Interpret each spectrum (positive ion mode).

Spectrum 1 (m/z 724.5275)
abundant [above 25% of base peak]: m/z 335.2586 [C21H35O3+] 337.2743 [C21H37O3+] 390.2773 [C20H41NO4P+]
less abundant [5-25%]: m/z 93.0701 [C7H9+] 95.0858 [C7H11+] 107.0858 [C8H11+] 121.1014 [C9H13+] 177.1641 [C13H21+] 243.2113 [C18H27+] 292.3005 [C20H38N+]
The ion is C41H75NO7P+. Class: Glycerophospholipids. RT = 56.3 min

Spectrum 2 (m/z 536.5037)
abundant [above 25% of base peak]: m/z 252.2689 [C17H34N+] 264.2690 [C18H34N+]
less abundant [5-25%]: m/z 282.2796 [C18H36NO+] 299.0621
low abundance [below 5%]: m/z 149.0451 272.2588 281.0515 415.0371 506.4937 518.4941 [C34H64NO2+ (loss of H2O)]
Fragments are those of a ceramide. Mass fits Cer 18:1;O2/16:1, C34H65NO3, as [M+H]+. RT = 55.6 min

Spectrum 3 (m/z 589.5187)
abundant [above 25% of base peak]: m/z 95.0858 [C7H11+] 97.1014 [C7H13+] 109.1014 [C8H13+] 121.1015 [C9H13+] 135.1171 [C10H15+] 589.5202 [C38H69O4+ (precursor)]
less abundant [5-25%]: m/z 123.1171 [C9H15+] 149.1328 [C11H17+] 251.2373 [C17H31O+] 265.2529 [C18H33O+]
C38H69O4+; most likely C38H70O5 as [M+H-H2O]+. No structure assigned. RT = 49.5 min

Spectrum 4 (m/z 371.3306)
abundant [above 25% of base peak]: m/z 91.0545 [C7H7+] 105.0701 [C8H9+] 107.0494 [C7H7O+] 117.0701 [C9H9+] 129.0701 [C10H9+] 133.0650 [C9H9O+] 143.0857 [C11H11+]
less abundant [5-25%]: m/z 131.0858 [C10H11+] 145.1013 [C11H13+] 157.1014 [C12H13+]
Best ion formula, uncertain: C26H43O+. RT = 55.0 min

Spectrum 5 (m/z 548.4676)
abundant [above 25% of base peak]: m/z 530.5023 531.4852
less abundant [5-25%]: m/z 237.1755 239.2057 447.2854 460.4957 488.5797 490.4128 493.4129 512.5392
No confident match or formula. RT = 49.0 min

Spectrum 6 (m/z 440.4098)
abundant [above 25% of base peak]: m/z 340.3216 [C21H42NO2+] 440.4102 [C27H54NO3+ (precursor)]
less abundant [5-25%]: m/z 283.2637 [C18H35O2+] 300.2903 [C18H38NO2+]
low abundance [below 5%]: m/z 123.1171 384.3479 [C23H46NO3+ (loss of C4H8)]
C27H54NO3+; most likely C27H53NO3 as [M+H]+. No structure assigned. RT = 46.7 min.
Candidates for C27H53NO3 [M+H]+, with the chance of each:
0.20 CCCCCCCCCCCCCCCC(=O)OCCN1C(C)(C)CC(O)CC1(C)C (in silico)
0.80 none of these

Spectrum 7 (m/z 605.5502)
abundant [above 25% of base peak]: m/z 95.0857 [C7H11+] 97.1014 [C7H13+] 109.1014 [C8H13+] 605.5509 [C39H73O4+ (precursor)]
less abundant [5-25%]: m/z 111.1171 [C8H15+] 121.1014 [C9H13+] 123.1171 [C9H15+] 135.1170 [C10H15+] 137.1326 [C10H17+] 265.2530 [C18H33O+]
C39H73O4+; most likely C39H74O5 as [M+H-H2O]+. No structure assigned. Class: Glycerolipids. RT = 53.9 min

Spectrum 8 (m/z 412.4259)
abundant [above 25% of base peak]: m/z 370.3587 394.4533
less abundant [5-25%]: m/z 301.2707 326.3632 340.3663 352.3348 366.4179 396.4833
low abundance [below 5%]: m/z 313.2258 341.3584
No confident match or formula. RT = 53.6 min

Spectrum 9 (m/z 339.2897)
abundant [above 25% of base peak]: m/z 339.2898 [C21H39O3+ (precursor)]
less abundant [5-25%]: m/z 95.0857 [C7H11+] 97.1013 [C7H13+] 109.1013 [C8H13+] 111.1170 [C8H15+] 121.1013 [C9H13+] 123.1170 [C9H15+] 135.1169 [C10H15+] 149.1326 [C11H17+] 265.2528 [C18H33O+ (loss of C3H6O2)]
The ion is C21H39O3+. RT = 51.3 min

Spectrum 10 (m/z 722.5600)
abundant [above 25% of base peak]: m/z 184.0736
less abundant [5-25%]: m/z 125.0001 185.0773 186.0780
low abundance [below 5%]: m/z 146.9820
No annotation. RT = 55.3 min

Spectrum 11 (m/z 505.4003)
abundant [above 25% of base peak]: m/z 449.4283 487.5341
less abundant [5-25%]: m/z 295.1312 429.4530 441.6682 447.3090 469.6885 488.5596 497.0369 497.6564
No annotation. RT = 50.8 min

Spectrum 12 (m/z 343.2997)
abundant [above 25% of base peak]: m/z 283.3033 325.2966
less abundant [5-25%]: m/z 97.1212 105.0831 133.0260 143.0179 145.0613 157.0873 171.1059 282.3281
No confident match or formula. RT = 49.6 min

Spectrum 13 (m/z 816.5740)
abundant [above 25% of base peak]: m/z 184.0735 [C5H15NO4P+]
less abundant [5-25%]: m/z 185.0779 264.2690 [C18H34N+] 461.2044 463.2197 479.2124 481.2308 631.5696 [C41H75O4+]
low abundance [below 5%]: m/z 125.0007 282.2782
Lipid PS 38:2 (C44H82NO10P, [M+H]+); chains and positions are not fixed. RT = 47.5 min

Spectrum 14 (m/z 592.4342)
abundant [above 25% of base peak]: m/z 313.2743 [C19H37O3+]
less abundant [5-25%]: m/z 95.0858 [C7H11+] 109.1014 [C8H13+] 182.1906 [C12H24N+] 257.2480 [C16H33O2+] 280.1677 [C12H27NO4P+]
low abundance [below 5%]: m/z 97.1014 123.1169 239.2372
C31H63NO7P+; most likely C31H62NO7P as [M+H]+. No structure assigned. Class: Glycerophospholipids. RT = 47.7 min

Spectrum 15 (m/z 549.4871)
abundant [above 25% of base peak]: m/z 95.0858 [C7H11+] 97.1015 [C7H13+] 109.1015 [C8H13+] 111.1172 [C8H15+] 121.1015 [C9H13+] 123.1171 [C9H15+] 135.1171 [C10H15+] 549.4889 [C35H65O4+ (precursor)]
less abundant [5-25%]: m/z 149.1327 [C11H17+] 493.2507
C35H65O4+; most likely C35H66O5 as [M+H-H2O]+. No structure assigned. Class: Glycerolipids. RT = 54.6 min

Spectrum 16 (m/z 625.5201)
abundant [above 25% of base peak]: m/z 91.0543 [C7H7+] 93.0701 [C7H9+] 95.0857 [C7H11+] 109.1012 [C8H13+] 121.1012 [C9H13+] 339.2896 [C21H39O3+] 625.5193 [C41H69O4+ (precursor)]
less abundant [5-25%]: m/z 107.0856 [C8H11+] 119.0858 [C9H11+] 135.1170 [C10H15+]
C41H69O4+; most likely C41H70O5 as [M+H-H2O]+. No structure assigned. Class: Glycerolipids. RT = 48.4 min

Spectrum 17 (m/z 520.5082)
abundant [above 25% of base peak]: m/z 264.2690 [C18H34N+]
less abundant [5-25%]: m/z 252.2688 [C17H34N+] 282.2795 [C18H36NO+] 502.4993 [C34H64NO+ (loss of H2O)] 520.5086 [C34H66NO2+ (precursor)]
low abundance [below 5%]: m/z 256.2639 280.2638 [C18H34NO+]
ceramide; Cer 18:1;O2/16:0; C34H67NO3; [M+H-H2O]+. RT = 54.1 min

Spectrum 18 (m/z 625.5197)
abundant [above 25% of base peak]: m/z 91.0545 [C7H7+] 93.0701 [C7H9+] 95.0858 [C7H11+] 107.0857 [C8H11+] 109.1013 [C8H13+] 121.1013 [C9H13+] 135.1169 [C10H15+] 337.2745 [C21H37O3+] 625.5206 [C41H69O4+ (precursor)]
less abundant [5-25%]: m/z 97.1013 [C7H13+]
C41H69O4+; most likely C41H70O5 as [M+H-H2O]+. No structure assigned. RT = 49.7 min

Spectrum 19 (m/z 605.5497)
abundant [above 25% of base peak]: m/z 95.0858 [C7H11+] 109.1014 [C8H13+] 605.5513 [C39H73O4+ (precursor)]
less abundant [5-25%]: m/z 97.1014 [C7H13+] 111.1171 [C8H15+] 121.1014 [C9H13+] 123.1171 [C9H15+] 135.1171 [C10H15+] 265.2530 [C18H33O+] 267.2686 [C18H35O+]
The ion is C39H73O4+. RT = 54.9 min

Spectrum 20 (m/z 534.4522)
abundant [above 25% of base peak]: m/z 264.2690 [C18H34N+]
less abundant [5-25%]: m/z 252.2690 [C17H34N+] 282.2798 [C18H36NO+]
low abundance [below 5%]: m/z 91.0543 95.0857 109.1011 [C8H13+] 111.0750 206.1147 278.1564
The ion is C33H60NO4+. Class: Sphingolipids. RT = 50.1 min

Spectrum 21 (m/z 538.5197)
abundant [above 25% of base peak]: m/z 256.2639 [C16H34NO+] 264.2691 [C18H34N+] 265.2530 [C18H33O+] 282.2797 [C18H36NO+] 300.2904 [C18H38NO2+] 538.5195 [C34H68NO3+ (precursor)]
less abundant [5-25%]: m/z 95.0858 [C7H11+] 149.0451 301.0591 520.5096 [C34H66NO2+ (loss of H2O)]
[M+H]+ of Cer 18:1;O2/16:0, C34H67NO3 (rule-based lipid annotation). RT = 52.3 min

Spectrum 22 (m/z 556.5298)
abundant [above 25% of base peak]: m/z 264.2692 [C18H34N+] 282.2798 [C18H36NO+] 300.2905 [C18H38NO2+] 318.3011 [C18H40NO3+] 538.5205 [C34H68NO3+ (loss of H2O)]
less abundant [5-25%]: m/z 256.2639 [C16H34NO+] 265.2531 [C18H33O+] 520.5100 [C34H66NO2+ (loss of 2 H2O)]
low abundance [below 5%]: m/z 95.0858 [C7H11+] 252.2690 [C17H34N+]
C34H70NO4+; most likely C34H69NO4 as [M+H]+. No structure assigned. Class: Sphingolipids. RT = 55.5 min

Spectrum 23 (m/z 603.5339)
abundant [above 25% of base peak]: m/z 95.0857 [C7H11+] 97.1014 [C7H13+] 109.1013 [C8H13+] 121.1013 [C9H13+] 135.1170 [C10H15+] 265.2527 [C18H33O+] 603.5355 [C39H71O4+ (precursor)]
less abundant [5-25%]: m/z 111.1170 [C8H15+] 123.1169 [C9H15+] 149.1326 [C11H17+]
C39H71O4+; most likely C39H72O5 as [M+H-H2O]+. No structure assigned. Class: Glycerolipids. RT = 53.1 min

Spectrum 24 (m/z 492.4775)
abundant [above 25% of base peak]: m/z 264.2693 [C18H34N+]
less abundant [5-25%]: m/z 236.2379 [C16H30N+] 252.2693 [C17H34N+] 282.2799 [C18H36NO+]
[M+H-H2O]+ of Cer 18:1;O2/14:0, C32H63NO3 (rule-based lipid annotation). RT = 53.9 min

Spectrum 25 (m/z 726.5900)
abundant [above 25% of base peak]: m/z 264.2690 [C18H34N+]
less abundant [5-25%]: m/z 252.2689 [C17H34N+] 282.2796 [C18H36NO+] 546.5256 [C36H68NO2+] 548.5408 [C36H70NO2+]
low abundance [below 5%]: m/z 121.1013 300.2904 335.2587 336.2619 339.2899 [C21H39O3+]
[M+H]+ of HexCer 18:1;O2/18:1, C42H79NO8 (rule-based lipid annotation). RT = 56.4 min

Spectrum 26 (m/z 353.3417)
abundant [above 25% of base peak]: m/z 95.0858 [C7H11+] 97.1014 [C7H13+] 109.1015 [C8H13+] 111.1170 [C8H15+] 123.1172 [C9H15+] 285.2791 [C18H37O2+ (loss of C5H8)] 335.3319 [C23H43O+ (loss of H2O)]
less abundant [5-25%]: m/z 135.1170 [C10H15+] 137.1330 [C10H17+] 149.1330 [C11H17+]
C23H45O2+; most likely C23H44O2 as [M+H]+. No structure assigned. RT = 47.0 min

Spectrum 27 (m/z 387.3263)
abundant [above 25% of base peak]: m/z 95.0858 [C7H11+] 97.1014 [C7H13+] 105.0701 [C8H9+] 109.1014 [C8H13+] 111.1171 [C8H15+] 123.1170 [C9H15+]
less abundant [5-25%]: m/z 117.0701 [C9H9+] 121.0650 [C8H9O+] 137.1326 [C10H17+] 267.2688 [C18H35O+]
The ion is C26H43O2+. RT = 49.6 min

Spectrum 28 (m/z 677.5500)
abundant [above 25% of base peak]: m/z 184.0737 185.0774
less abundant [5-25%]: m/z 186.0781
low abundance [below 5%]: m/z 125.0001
Unknown. RT = 47.4 min

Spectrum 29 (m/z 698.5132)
abundant [above 25% of base peak]: m/z 309.2430 [C19H33O3+] 311.2585 [C19H35O3+]
less abundant [5-25%]: m/z 95.0858 [C7H11+] 292.3007 [C20H38N+] 335.2586 [C21H35O3+] 337.2743 [C21H37O3+] 390.2774 [C20H41NO4P+]
low abundance [below 5%]: m/z 109.1014 [C8H13+] 121.1015 388.2615
The ion is C39H73NO7P+. Class: Glycerophospholipids. RT = 55.7 min

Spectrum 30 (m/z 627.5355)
abundant [above 25% of base peak]: m/z 93.0701 [C7H9+] 95.0858 [C7H11+] 107.0858 [C8H11+] 109.1014 [C8H13+] 121.1014 [C9H13+] 135.1171 [C10H15+] 627.5359 [C41H71O4+ (precursor)]
less abundant [5-25%]: m/z 97.1014 [C7H13+] 177.1640 [C13H21+] 265.2529 [C18H33O+]
C41H71O4+; most likely C41H72O5 as [M+H-H2O]+. No structure assigned. Class: Glycerolipids. RT = 50.3 min

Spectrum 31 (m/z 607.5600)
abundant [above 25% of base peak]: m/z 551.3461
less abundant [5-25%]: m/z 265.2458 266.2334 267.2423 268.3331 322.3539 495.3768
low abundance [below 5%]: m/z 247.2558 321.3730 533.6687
Not annotated. RT = 55.2 min

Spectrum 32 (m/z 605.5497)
abundant [above 25% of base peak]: m/z 95.0858 [C7H11+] 109.1014 [C8H13+] 605.5510 [C39H73O4+ (precursor)]
less abundant [5-25%]: m/z 97.1014 [C7H13+] 111.1171 [C8H15+] 121.1014 [C9H13+] 123.1171 [C9H15+] 135.1171 [C10H15+] 265.2530 [C18H33O+] 267.2687 [C18H35O+]
C39H73O4+; most likely C39H74O5 as [M+H-H2O]+. No structure assigned. RT = 56.0 min

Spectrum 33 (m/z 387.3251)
abundant [above 25% of base peak]: m/z 95.0857 [C7H11+] 97.1013 [C7H13+] 105.0701 [C8H9+] 109.1013 [C8H13+] 123.1170 [C9H15+]
less abundant [5-25%]: m/z 111.1170 [C8H15+] 121.0649 [C8H9O+] 137.1325 [C10H17+] 249.2581 [C18H33+] 267.2679 [C18H35O+]
The ion is C26H43O2+. RT = 53.1 min.
Candidates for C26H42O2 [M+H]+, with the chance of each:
0.31 2-phenylethenyl octadecanoate, CCCCCCCCCCCCCCCCCC(=O)OC=Cc1ccccc1
0.13 1-Phenyl-1,3-eicosanedione, CCCCCCCCCCCCCCCCCC(=O)CC(=O)c1ccccc1
0.07 (4-ethenylphenyl) octadecanoate, C=Cc1ccc(OC(=O)CCCCCCCCCCCCCCCCC)cc1
0.49 none of these

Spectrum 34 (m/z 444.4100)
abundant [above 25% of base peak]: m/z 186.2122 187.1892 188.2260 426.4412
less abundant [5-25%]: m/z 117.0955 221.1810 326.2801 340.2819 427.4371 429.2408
Not annotated. RT = 49.7 min

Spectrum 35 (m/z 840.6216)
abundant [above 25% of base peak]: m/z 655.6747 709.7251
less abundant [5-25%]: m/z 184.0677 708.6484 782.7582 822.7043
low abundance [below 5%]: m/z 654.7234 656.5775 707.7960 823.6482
No confident match or formula. RT = 53.7 min

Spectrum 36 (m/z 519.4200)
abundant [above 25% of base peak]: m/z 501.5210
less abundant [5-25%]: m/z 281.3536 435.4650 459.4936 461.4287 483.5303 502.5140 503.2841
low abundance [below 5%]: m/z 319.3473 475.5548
No confident match or formula. RT = 52.4 min

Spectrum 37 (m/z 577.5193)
abundant [above 25% of base peak]: m/z 95.0858 [C7H11+] 97.1015 [C7H13+] 109.1014 [C8H13+] 121.1015 [C9H13+] 123.1171 [C9H15+] 135.1171 [C10H15+] 577.5207 [C37H69O4+ (precursor)]
less abundant [5-25%]: m/z 111.1171 [C8H15+] 137.1328 [C10H17+] 265.2531 [C18H33O+]
The ion is C37H69O4+. Class: Glycerolipids. RT = 52.5 min

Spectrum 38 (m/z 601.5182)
abundant [above 25% of base peak]: m/z 93.0701 [C7H9+] 95.0858 [C7H11+] 97.1014 [C7H13+] 109.1014 [C8H13+] 121.1014 [C9H13+] 135.1171 [C10H15+]
less abundant [5-25%]: m/z 107.0858 [C8H11+] 123.1171 [C9H15+] 133.1014 [C10H13+] 149.1327 [C11H17+]
C39H69O4+; most likely C39H70O5 as [M+H-H2O]+. No structure assigned. RT = 56.0 min

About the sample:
Sample origin: Homo sapiens
Acquired on: LTQ Orbitrap Velos
Method: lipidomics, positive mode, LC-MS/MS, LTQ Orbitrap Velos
Material: primary human airway epithelial cells
Time: 48 h
Treatment: icMERS-CoV infection
Extract: MPLEx chloroform/methanol, lipid phase
Project: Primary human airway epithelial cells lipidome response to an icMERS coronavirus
